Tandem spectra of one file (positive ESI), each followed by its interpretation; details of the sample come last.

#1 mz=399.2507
55.056,12% | 57.073,29% | 83.087,9% | 98.983,19% <H4O4P+> | 101.098,29% | 124.999,8% <C2H6O4P+> | 143.007,16% | 199.071,100% | 243.094,11% | 299.160,92% <C12H28O6P+>
Result: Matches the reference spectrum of Tri(butoxyethyl)phosphate. Formula C18H39O7P, ion [M+H]+, structure CCCCOCCOP(=O)(OCCOCCCC)OCCOCCCC. No standard was run, so an isomer is possible. Compound class: Organic acids and derivatives > Organic phosphoric acids and derivatives. It comes off at 30.6 min.

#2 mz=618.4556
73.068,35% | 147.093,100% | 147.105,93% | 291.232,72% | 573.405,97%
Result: Unknown. It comes off at 30.9 min.

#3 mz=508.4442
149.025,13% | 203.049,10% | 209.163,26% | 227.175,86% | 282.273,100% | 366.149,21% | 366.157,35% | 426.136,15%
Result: Unknown. It comes off at 31.0 min.

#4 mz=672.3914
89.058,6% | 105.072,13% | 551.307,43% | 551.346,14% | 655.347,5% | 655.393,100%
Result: Unassigned. It comes off at 31.0 min.

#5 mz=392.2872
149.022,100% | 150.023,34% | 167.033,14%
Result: Unassigned. It comes off at 31.2 min.

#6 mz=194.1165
51.026,8% | 55.023,5% | 58.068,18% | 77.040,24% <C6H5+> | 79.053,11% <C6H7+> | 89.041,8% | 107.050,92% <C7H7O+ (C4H9NO lost)> | 128.062,3% | 135.044,100% <C8H7O2+ (C3H9N lost)> | 194.118,49% <precursor>
Result: Composition C11H16NO2+; not identified further. (p = 1.00). It comes off at 31.3 min.
Structure candidates for C11H16NO2 [M]+, most likely first: (4-carboxyphenyl)methyl-trimethylazanium, C[N+](C)(C)Cc1ccc(C(=O)O)cc1 (19%); C[N+](C)(C)CC(=O)c1ccc(O)cc1 (in silico) (5%); not listed (76%)

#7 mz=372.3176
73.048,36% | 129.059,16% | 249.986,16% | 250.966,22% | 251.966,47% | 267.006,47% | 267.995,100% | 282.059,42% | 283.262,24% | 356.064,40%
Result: No annotation. It comes off at 31.4 min.

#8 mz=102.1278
56.967,3% | 57.943,3% | 58.066,100% <C3H8N+ (C3H8 lost)> | 61.928,6% | 72.081,13% <C4H10N+ (C2H6 lost)> | 74.093,13% | 74.100,10% | 102.127,28% <precursor>
Result: Ion C6H16N+, likely [M+H]+ of C6H15N; structure open. Class: Organonitrogen compounds. (p = 0.95). It comes off at 31.4 min.
Structure candidates for C6H15N [M+H]+, most likely first: Triethylamine, CCN(CC)CC (43%); not listed (57%)

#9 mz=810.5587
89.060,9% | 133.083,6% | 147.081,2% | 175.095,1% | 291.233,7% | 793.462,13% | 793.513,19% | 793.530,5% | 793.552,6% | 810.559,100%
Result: No confident match or formula. It comes off at 31.6 min.

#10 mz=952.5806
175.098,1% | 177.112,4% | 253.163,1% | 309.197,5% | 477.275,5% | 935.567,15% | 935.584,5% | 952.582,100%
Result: No annotation. It comes off at 32.5 min.

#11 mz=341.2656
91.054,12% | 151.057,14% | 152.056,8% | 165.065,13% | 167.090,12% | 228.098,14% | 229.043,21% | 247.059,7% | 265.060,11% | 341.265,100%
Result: Unassigned. It comes off at 32.6 min.

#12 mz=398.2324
149.023,99% <C8H5O3+> | 224.071,15% <C14H10NO2+> | 240.104,32% <C15H14NO2+> | 252.067,7% | 266.081,18% | 267.091,4% | 268.095,11% | 268.104,6% | 296.131,15% <C18H18NO3+> | 398.232,100% <precursor>
Result: [M+H]+ of Diethylamino hydroxybenzoyl hexyl benzoate (C24H31NO4); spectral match. CCCCCCOC(=O)c1ccccc1C(=O)c1ccc(N(CC)CC)cc1O No standard was run, so an isomer is possible. Belongs to Benzene and substituted derivatives. It comes off at 33.0 min.

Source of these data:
Source given for the study: vinegar
MS platform: Agilent 5977B,  TripleTOF5600
Run details: material: commercial vinegar
Study: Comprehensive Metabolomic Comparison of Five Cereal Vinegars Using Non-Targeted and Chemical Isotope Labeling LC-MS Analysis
Keywords: GC-MS, LC-MS
